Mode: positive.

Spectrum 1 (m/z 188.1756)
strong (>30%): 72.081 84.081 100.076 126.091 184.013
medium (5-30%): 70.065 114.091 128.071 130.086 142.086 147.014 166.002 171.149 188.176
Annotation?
C9H22N3O+; most likely C9H21N3O as [M+H]+. No structure assigned. Class: Carboximidic acids and derivatives. Confidence 0.91. RT = 19 s.
Peak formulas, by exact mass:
m/z 70.065 C4H8N+ (C5H14N2O lost)
m/z 72.081 C4H10N+ (C5H12N2O lost)
m/z 84.081 C5H10N+ (C4H12N2O lost)
m/z 100.076 C5H10NO+ (C4H12N2 lost)
m/z 114.091 C6H12NO+ (C3H10N2 lost)
m/z 171.149 C9H19N2O+ (NH3 lost)
m/z 188.176 precursor
Possible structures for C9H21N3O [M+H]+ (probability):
N1-Acetylspermidine, CC(=O)NCCCNCCCCN 0.17
none of these 0.83

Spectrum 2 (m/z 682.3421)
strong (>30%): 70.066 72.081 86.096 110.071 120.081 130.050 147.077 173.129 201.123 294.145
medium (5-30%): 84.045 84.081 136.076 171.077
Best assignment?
The ion is C30H48N7O11+. Class: Polypeptides. Confidence 0.92. RT = 155 s.
Peak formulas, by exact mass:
m/z 70.066 C4H8N+
m/z 72.081 C4H10N+
m/z 84.045 C4H6NO+
m/z 84.081 C5H10N+
m/z 86.096 C5H12N+
m/z 110.071 C5H8N3+
m/z 120.081 C8H10N+
m/z 130.050 C5H8NO3+
m/z 136.076 C8H10NO+
m/z 147.077 C5H11N2O3+
m/z 171.077 C7H11N2O3+
m/z 173.129 C8H17N2O2+
m/z 201.123 C9H17N2O3+
m/z 294.145 C14H20N3O4+

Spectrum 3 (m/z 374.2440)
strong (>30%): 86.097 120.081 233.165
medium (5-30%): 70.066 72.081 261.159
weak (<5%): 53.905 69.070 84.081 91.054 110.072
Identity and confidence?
The ion is C21H32N3O3+. Confidence 0.93. RT = 231 s.
Peak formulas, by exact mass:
m/z 70.066 C4H8N+
m/z 72.081 C4H10N+
m/z 86.097 C5H12N+
m/z 120.081 C8H10N+
m/z 233.165 C14H21N2O+ (C7H11NO2 lost)
m/z 261.159 C15H21N2O2+ (C6H11NO lost)

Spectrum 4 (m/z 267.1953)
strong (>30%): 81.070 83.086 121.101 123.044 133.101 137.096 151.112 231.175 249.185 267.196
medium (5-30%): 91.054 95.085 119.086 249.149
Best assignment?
The ion is C16H27O3+. Confidence 1.00. RT = 266 s.
Peak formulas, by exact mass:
m/z 81.070 C6H9+ (C10H18O3 lost)
m/z 83.086 C6H11+ (C10H16O3 lost)
m/z 91.054 C7H7+ (C9H20O3 lost)
m/z 95.085 C7H11+ (C9H16O3 lost)
m/z 119.086 C9H11+ (C7H16O3 lost)
m/z 121.101 C9H13+ (C7H14O3 lost)
m/z 123.044 C7H7O2+ (C9H20O lost)
m/z 133.101 C10H13+ (C6H14O3 lost)
m/z 137.096 C9H13O+ (C7H14O2 lost)
m/z 151.112 C10H15O+ (C6H12O2 lost)
m/z 231.175 C16H23O+ (2 H2O lost)
m/z 249.185 C16H25O2+ (H2O lost)
m/z 267.196 precursor

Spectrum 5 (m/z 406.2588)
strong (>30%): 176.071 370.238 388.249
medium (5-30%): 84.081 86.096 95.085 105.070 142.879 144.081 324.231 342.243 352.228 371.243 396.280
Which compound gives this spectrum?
The ion is C23H36NO5+. Confidence 0.96. RT = 285 s.
Peak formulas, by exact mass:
m/z 84.081 C5H10N+
m/z 86.096 C5H12N+
m/z 95.085 C7H11+
m/z 105.070 C8H9+
m/z 144.081 C10H10N+
m/z 176.071 C10H10NO2+
m/z 324.231 C22H30NO+ (CH6O4 lost)
m/z 342.243 C22H32NO2+ (CH2O2 + H2O lost)
m/z 352.228 C23H30NO2+ (3 H2O lost)
m/z 370.238 C23H32NO3+ (2 H2O lost)
m/z 388.249 C23H34NO4+ (H2O lost)

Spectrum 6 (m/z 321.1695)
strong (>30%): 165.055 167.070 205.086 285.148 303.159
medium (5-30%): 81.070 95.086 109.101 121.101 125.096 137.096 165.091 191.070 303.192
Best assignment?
The ion is C18H25O5+. Confidence 0.93. RT = 289 s.
Peak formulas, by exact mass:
m/z 81.070 C6H9+
m/z 95.086 C7H11+
m/z 109.101 C8H13+
m/z 121.101 C9H13+
m/z 125.096 C8H13O+ (C10H12O4 lost)
m/z 137.096 C9H13O+ (C9H12O4 lost)
m/z 165.055 C9H9O3+ (C9H16O2 lost)
m/z 165.091 C10H13O2+ (C8H12O3 lost)
m/z 167.070 C9H11O3+ (C9H14O2 lost)
m/z 191.070 C11H11O3+ (C7H14O2 lost)
m/z 205.086 C12H13O3+ (C6H12O2 lost)
m/z 285.148 C18H21O3+ (2 H2O lost)
m/z 303.159 C18H23O4+ (H2O lost)

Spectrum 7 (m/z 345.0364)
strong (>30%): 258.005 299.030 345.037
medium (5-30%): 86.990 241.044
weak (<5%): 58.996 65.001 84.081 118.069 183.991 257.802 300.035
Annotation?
C16H13N2O3S2+; most likely C16H12N2O3S2 as [M+H]+. No structure assigned. Confidence 0.97. RT = 298 s.
Peak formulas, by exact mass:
m/z 58.996 C2H3S+
m/z 86.990 C3H3OS+
m/z 258.005 C13H8NOS2+ (C3H5NO2 lost)
m/z 299.030 C15H11N2OS2+ (CH2O2 lost)
m/z 345.037 precursor
Possible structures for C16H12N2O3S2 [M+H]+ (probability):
O=C(O)C1CSC(C2=NC3=CC(C=c4cc(O)ccc4=C3)S2)=N1 0.12
COc1ccc2c(ccc3nc(C4=NC(C(=O)O)CS4)sc32)c1 (in silico) 0.10
O=C(O)C1CSC(c2cc(O)c3c(c2)Sc2ccccc2N3)=N1 (in silico) 0.03
none of these 0.75

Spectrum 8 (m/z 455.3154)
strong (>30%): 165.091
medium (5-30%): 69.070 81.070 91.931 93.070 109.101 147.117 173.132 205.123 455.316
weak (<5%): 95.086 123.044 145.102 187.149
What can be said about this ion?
The ion is C29H43O4+. Class: Prenol lipids. Confidence 0.99. RT = 316 s.
Peak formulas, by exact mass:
m/z 69.070 C5H9+
m/z 81.070 C6H9+
m/z 93.070 C7H9+
m/z 95.086 C7H11+
m/z 109.101 C8H13+
m/z 123.044 C7H7O2+
m/z 145.102 C11H13+
m/z 147.117 C11H15+
m/z 165.091 C10H13O2+
m/z 173.132 C13H17+
m/z 187.149 C14H19+
m/z 205.123 C13H17O2+
m/z 455.316 precursor
Possible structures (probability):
13'-carboxy-alpha-tocotrienol, CC(=CCCC(C)=CCCC1(C)CCc2c(C)c(O)c(C)c(C)c2O1)CCC=C(C)C(=O)O as [M+H]+ 0.25
COc1cc(C)c(OC)c(CC=C(C)CC(=O)C=C(C)CCC=C(C)CCC(O)C(C)(C)O)c1 as [M+H-H2O]+ 0.06
none of these 0.69

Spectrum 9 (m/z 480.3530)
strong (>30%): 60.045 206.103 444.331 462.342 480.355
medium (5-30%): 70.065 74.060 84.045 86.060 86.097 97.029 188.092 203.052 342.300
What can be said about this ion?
The ion is C24H50NO8+. Confidence 0.92. RT = 323 s.
Peak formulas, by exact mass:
m/z 60.045 C2H6NO+
m/z 70.065 C4H8N+
m/z 74.060 C3H8NO+
m/z 84.045 C4H6NO+
m/z 86.060 C4H8NO+
m/z 86.097 C5H12N+
m/z 97.029 C5H5O2+
m/z 188.092 C8H14NO4+
m/z 206.103 C8H16NO5+
m/z 342.300 C20H40NO3+ (C4H10O5 lost)
m/z 444.331 C24H46NO6+ (2 H2O lost)
m/z 462.342 C24H48NO7+ (H2O lost)
m/z 480.355 precursor

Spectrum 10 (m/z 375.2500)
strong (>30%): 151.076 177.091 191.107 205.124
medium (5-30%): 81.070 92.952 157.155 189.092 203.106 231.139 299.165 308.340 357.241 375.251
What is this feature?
The ion is C21H36NaO4+. Another ion of the same compound would help confirm this. Confidence 0.92. RT = 393 s.
Peak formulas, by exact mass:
m/z 81.070 C6H9+
m/z 151.076 C9H11O2+
m/z 177.091 C11H13O2+ (C10H23NaO2 lost)
m/z 189.092 C12H13O2+ (C9H23NaO2 lost)
m/z 191.107 C12H15O2+ (C9H21NaO2 lost)
m/z 203.106 C13H15O2+ (C8H21NaO2 lost)
m/z 357.241 C21H34NaO3+ (H2O lost)
m/z 375.251 precursor

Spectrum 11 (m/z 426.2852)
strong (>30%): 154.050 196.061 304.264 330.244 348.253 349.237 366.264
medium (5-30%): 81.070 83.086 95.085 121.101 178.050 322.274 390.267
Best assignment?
The ion is C23H40NO6+. Confidence 0.93. RT = 479 s.
Peak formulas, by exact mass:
m/z 81.070 C6H9+
m/z 83.086 C6H11+
m/z 95.085 C7H11+
m/z 121.101 C9H13+
m/z 154.050 C7H8NO3+
m/z 178.050 C9H8NO3+
m/z 196.061 C9H10NO4+
m/z 304.264 C20H34NO+ (C3H6O5 lost)
m/z 322.274 C20H36NO2+ (C3H4O4 lost)
m/z 330.244 C21H32NO2+ (C2H8O4 lost)
m/z 348.253 C21H34NO3+ (C2H6O3 lost)
m/z 349.237 C21H33O4+ (C2H7NO2 lost)
m/z 366.264 C21H36NO4+ (C2H4O2 lost)

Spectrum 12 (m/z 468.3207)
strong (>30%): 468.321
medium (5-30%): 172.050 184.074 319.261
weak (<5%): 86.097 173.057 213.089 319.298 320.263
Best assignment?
Unknown. RT = 495 s

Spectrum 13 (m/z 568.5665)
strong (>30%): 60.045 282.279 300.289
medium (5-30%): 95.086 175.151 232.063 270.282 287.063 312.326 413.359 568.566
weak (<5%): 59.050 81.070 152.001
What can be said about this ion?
Best ion formula, uncertain: C36H74NO3+. Confidence 0.67. RT = 509 s.
Peak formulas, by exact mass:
m/z 59.050 C3H7O+
m/z 60.045 C2H6NO+
m/z 81.070 C6H9+
m/z 95.086 C7H11+
m/z 282.279 C18H36NO+
m/z 300.289 C18H38NO2+
m/z 312.326 C20H42NO+
m/z 568.566 precursor

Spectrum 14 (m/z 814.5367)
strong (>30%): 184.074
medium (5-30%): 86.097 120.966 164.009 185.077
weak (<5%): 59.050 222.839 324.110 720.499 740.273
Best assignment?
Formula only (level 4): ion C47H77NO8P+; adduct uncertain. RT = 535 s.
Peak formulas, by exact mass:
m/z 86.097 C5H12N+
m/z 184.074 C5H15NO4P+

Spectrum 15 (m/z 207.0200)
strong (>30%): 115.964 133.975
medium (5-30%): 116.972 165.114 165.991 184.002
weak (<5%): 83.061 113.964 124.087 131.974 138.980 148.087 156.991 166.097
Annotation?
Unassigned. RT = 535 s

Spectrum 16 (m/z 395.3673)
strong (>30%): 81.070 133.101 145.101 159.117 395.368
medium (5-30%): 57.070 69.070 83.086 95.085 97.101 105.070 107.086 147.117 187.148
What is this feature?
The ion is C29H47+. Class: Steroids and steroid derivatives. Confidence 0.99. RT = 545 s.
Peak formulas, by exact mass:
m/z 57.070 C4H9+
m/z 69.070 C5H9+
m/z 81.070 C6H9+
m/z 83.086 C6H11+
m/z 95.085 C7H11+
m/z 97.101 C7H13+
m/z 105.070 C8H9+
m/z 107.086 C8H11+
m/z 133.101 C10H13+
m/z 145.101 C11H13+
m/z 147.117 C11H15+
m/z 159.117 C12H15+
m/z 187.148 C14H19+
m/z 395.368 precursor

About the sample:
Source: Mus musculus
Instrument: Q Exactive
Extract: methanol-water (1:1)
Material: caecum
Method: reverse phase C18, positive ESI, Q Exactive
Data set: ABX 3D Mouse Plates 1-16
Accession: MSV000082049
